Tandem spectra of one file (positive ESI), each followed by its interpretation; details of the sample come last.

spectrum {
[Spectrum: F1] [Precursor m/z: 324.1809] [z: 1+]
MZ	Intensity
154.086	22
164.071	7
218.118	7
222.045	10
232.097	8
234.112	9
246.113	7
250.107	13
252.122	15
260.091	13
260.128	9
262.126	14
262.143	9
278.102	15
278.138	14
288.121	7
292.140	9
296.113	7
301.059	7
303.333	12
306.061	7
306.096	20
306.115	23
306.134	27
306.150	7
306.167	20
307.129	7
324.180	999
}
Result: Unknown. RT = 2.0 min

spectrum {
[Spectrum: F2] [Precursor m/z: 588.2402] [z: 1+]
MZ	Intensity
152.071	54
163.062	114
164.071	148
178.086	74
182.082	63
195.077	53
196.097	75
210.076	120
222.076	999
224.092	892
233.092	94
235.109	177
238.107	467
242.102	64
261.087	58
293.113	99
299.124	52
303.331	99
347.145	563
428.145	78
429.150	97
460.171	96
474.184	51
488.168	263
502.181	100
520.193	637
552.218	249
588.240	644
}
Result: Unknown. RT = 2.0 min

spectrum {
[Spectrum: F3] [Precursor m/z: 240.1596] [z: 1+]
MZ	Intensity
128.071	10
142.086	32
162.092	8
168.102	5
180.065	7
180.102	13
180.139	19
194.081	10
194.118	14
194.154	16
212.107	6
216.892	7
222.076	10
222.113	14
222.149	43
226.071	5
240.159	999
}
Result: C13H22NO3+; most likely C13H21NO3 as [M+H]+. No structure assigned. Confidence 0.73. RT = 2.0 min.
Peaks: 128.071 C6H10NO2+ | 142.086 C7H12NO2+ (loss of C6H10O) | 162.092 C10H12NO+ (loss of C3H10O2) | 168.102 C9H14NO2+ (loss of C4H8O) | 180.102 C10H14NO2+ (loss of C3H8O) | 180.139 C11H18NO+ (loss of C2H4O2) | 194.118 C11H16NO2+ (loss of C2H6O) | 194.154 C12H20NO+ (loss of CH2O2) | 222.149 C13H20NO2+ (loss of H2O) | 240.159 precursor

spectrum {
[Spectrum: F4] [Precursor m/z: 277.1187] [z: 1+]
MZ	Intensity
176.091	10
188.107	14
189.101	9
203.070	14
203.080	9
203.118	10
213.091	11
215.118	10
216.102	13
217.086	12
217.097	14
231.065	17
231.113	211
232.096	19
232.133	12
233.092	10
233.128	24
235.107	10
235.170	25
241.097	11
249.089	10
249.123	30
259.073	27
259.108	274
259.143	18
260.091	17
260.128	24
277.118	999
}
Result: The ion is C14H17N2O4+. Confidence 1.00. RT = 2.0 min.
Peaks: 188.107 C12H14NO+ (loss of C2H3NO3) | 216.102 C13H14NO2+ (loss of CH3NO2) | 217.086 C13H13O3+ (loss of CH4N2O) | 231.113 C13H15N2O2+ (loss of CH2O2) | 249.123 C13H17N2O3+ (loss of CO) | 259.108 C14H15N2O3+ (loss of H2O) | 277.118 precursor

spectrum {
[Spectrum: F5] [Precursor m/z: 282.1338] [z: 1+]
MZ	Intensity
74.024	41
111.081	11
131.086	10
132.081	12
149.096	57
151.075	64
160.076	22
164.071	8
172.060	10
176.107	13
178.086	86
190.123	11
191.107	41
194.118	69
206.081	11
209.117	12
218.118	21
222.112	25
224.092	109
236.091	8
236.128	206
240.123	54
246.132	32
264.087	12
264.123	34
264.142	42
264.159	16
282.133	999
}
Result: C14H20NO5+; most likely C14H19NO5 as [M+H]+. No structure assigned. Likely class: Carboxylic acids and derivatives. Confidence 0.94. RT = 2.1 min.
Peaks: 74.024 C2H4NO2+ | 111.081 C7H11O+ | 131.086 C10H11+ | 132.081 C9H10N+ | 149.096 C10H13O+ | 151.075 C9H11O2+ | 160.076 C10H10NO+ | 172.060 C7H10NO4+ | 176.107 C11H14NO+ | 178.086 C10H12NO2+ | 190.123 C12H16NO+ (loss of C2H4O4) | 191.107 C12H15O2+ (loss of C2H5NO3) | 194.118 C11H16NO2+ (loss of C3H4O3) | 206.081 C11H12NO3+ (loss of C3H8O2) | 209.117 C12H17O3+ (loss of C2H3NO2) | 218.118 C13H16NO2+ (loss of CH2O2 + H2O) | 222.112 C12H16NO3+ (loss of C2H4O2) | 224.092 C11H14NO4+ (loss of C3H6O) | 236.128 C13H18NO3+ (loss of CH2O2) | 240.123 C12H18NO4+ (loss of C2H2O) | 264.123 C14H18NO4+ (loss of H2O) | 282.133 precursor
Possible structures for C14H19NO5 [M+H]+ (probability): CC(=O)C=CC=C(C)C1CNC(C(=O)O)C1CC(=O)O (in silico) 0.22 | something else 0.78

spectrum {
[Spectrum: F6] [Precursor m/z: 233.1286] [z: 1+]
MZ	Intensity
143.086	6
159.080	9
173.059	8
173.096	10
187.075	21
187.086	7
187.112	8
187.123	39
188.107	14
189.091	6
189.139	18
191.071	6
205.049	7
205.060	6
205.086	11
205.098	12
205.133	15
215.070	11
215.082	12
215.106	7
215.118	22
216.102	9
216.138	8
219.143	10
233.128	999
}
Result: C13H17N2O2+; most likely C13H16N2O2 as [M+H]+. No structure assigned. Confidence 0.78. RT = 2.1 min.
Peaks: 143.086 C11H11+ (loss of C2H6N2O2) | 159.080 C11H11O+ (loss of C2H6N2O) | 173.059 C11H9O2+ (loss of C2H8N2) | 173.096 C12H13O+ (loss of CH4N2O) | 187.075 C12H11O2+ (loss of CH6N2) | 187.123 C12H15N2+ (loss of CH2O2) | 188.107 C12H14NO+ (loss of CH3NO) | 189.091 C12H13O2+ (loss of CH4N2) | 189.139 C12H17N2+ (loss of CO2) | 205.098 C11H13N2O2+ (loss of C2H4) | 205.133 C12H17N2O+ (loss of CO) | 215.118 C13H15N2O+ (loss of H2O) | 216.102 C13H14NO2+ (loss of NH3) | 233.128 precursor

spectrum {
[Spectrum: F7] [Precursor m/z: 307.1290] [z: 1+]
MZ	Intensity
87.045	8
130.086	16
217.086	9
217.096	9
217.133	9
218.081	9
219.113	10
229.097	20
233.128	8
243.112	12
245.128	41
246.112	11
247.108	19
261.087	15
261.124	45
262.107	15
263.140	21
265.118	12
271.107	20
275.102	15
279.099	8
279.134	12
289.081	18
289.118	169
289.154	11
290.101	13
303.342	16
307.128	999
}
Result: The ion is C15H19N2O5+. Confidence 0.99. RT = 2.1 min.
Peaks: 87.045 C4H7O2+ | 130.086 C6H12NO2+ | 217.086 C13H13O3+ (loss of C2H6N2O2) | 218.081 C12H12NO3+ (loss of C3H7NO2) | 247.108 C13H15N2O3+ (loss of C2H4O2) | 261.087 C13H13N2O4+ (loss of C2H6O) | 261.124 C14H17N2O3+ (loss of CH2O2) | 263.140 C14H19N2O3+ (loss of CO2) | 279.099 C13H15N2O5+ (loss of C2H4) | 279.134 C14H19N2O4+ (loss of CO) | 289.118 C15H17N2O4+ (loss of H2O) | 307.128 precursor

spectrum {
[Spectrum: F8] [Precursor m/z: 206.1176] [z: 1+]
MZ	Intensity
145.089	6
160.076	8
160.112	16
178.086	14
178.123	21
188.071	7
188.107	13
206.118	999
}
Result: The ion is C12H16NO2+. Confidence 1.00. RT = 2.1 min.
Peaks: 145.089 C10H11N+• | 160.076 C10H10NO+ (loss of C2H6O) | 160.112 C11H14N+ (loss of CH2O2) | 178.086 C10H12NO2+ (loss of C2H4) | 178.123 C11H16NO+ (loss of CO) | 188.107 C12H14NO+ (loss of H2O) | 206.118 precursor

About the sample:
Listed for the study as a whole: Synechococcus, environmental samples
Mass spectrometer: Orbitrap QExactive HF
Preparation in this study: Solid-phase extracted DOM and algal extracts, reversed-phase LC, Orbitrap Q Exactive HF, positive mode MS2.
Material: marine DOM
Study: DOM Interlab-LCMS 2021 - lab15
Accession: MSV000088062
